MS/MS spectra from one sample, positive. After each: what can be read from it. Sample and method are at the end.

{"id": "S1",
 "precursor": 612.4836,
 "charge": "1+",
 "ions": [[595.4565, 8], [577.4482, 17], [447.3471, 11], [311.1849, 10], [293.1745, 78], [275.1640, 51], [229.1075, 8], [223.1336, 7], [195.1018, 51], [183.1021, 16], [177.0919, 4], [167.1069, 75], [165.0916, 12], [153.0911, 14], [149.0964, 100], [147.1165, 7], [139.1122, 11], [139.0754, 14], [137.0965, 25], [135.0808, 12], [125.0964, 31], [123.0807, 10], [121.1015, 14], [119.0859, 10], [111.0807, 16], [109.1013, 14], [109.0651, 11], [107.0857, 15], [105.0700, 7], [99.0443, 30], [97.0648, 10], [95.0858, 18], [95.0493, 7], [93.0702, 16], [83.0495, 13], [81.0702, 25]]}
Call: Ion formula probably C35H66NO7+. RT = 13.9 min

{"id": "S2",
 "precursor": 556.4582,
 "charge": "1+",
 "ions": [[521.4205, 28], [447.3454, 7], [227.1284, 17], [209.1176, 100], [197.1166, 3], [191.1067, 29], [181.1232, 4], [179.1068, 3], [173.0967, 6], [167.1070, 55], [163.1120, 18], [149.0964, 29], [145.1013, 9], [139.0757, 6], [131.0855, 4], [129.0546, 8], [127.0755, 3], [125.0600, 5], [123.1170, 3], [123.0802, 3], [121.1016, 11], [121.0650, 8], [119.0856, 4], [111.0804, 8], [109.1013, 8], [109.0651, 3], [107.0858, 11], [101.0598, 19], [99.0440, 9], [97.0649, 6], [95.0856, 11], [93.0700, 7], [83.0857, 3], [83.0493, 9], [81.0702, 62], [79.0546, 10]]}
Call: Ion C32H62NO6+, likely [M+NH4]+ of C32H58O6; structure open. RT = 13.9 min

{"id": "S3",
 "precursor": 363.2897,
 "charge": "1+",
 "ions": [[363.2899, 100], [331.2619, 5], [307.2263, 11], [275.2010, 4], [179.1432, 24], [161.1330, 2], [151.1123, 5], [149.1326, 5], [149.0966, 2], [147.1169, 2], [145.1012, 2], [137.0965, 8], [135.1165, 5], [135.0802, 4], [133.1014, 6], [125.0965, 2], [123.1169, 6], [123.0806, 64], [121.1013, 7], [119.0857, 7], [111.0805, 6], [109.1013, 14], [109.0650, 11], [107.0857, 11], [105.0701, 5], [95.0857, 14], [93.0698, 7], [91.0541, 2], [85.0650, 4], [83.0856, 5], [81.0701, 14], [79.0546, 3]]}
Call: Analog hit: FA 20:3 | [M+H]+ | delta +56.0262 | +C3H4O. That gives C23H38O3 ([M+H]+). The scaffold is a hypothesis. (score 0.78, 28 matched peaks). RT = 14.0 min

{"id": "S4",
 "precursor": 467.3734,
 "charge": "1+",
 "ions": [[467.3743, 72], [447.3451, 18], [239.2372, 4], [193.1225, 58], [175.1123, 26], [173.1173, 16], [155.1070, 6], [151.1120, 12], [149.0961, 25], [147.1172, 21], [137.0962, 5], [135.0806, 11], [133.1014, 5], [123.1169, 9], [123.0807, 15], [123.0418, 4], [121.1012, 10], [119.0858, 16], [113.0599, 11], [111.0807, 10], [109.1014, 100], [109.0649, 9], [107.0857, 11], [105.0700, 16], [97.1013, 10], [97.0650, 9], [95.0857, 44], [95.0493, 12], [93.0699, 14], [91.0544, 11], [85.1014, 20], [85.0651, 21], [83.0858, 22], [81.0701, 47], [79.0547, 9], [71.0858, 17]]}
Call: Formula C28H50O5 ([M+H]+), rings plus double bonds: 4. No structure assigned. RT = 14.0 min

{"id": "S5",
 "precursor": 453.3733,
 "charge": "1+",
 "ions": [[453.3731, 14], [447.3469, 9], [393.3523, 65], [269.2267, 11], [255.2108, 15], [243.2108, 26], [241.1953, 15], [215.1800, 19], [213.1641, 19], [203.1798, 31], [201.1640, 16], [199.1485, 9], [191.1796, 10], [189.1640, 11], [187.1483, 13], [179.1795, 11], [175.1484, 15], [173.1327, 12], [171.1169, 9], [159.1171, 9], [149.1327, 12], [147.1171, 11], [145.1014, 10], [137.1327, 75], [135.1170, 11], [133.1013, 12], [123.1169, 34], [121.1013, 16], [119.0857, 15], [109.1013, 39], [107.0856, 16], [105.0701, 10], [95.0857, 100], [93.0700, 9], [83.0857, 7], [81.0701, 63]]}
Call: The ion is C31H49O2+. RT = 14.0 min

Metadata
Sample origin: Solanum lycopersicum
Instrument: Q Exactive
Study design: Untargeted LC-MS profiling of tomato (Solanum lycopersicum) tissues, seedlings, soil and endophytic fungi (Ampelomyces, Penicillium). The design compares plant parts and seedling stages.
Run details: material: Placenta; method: Scherzo column, positive ESI, Q Exactive; extract: methanol-water (1:1)
Title: Tomato Endophyte Positive Mode
MassIVE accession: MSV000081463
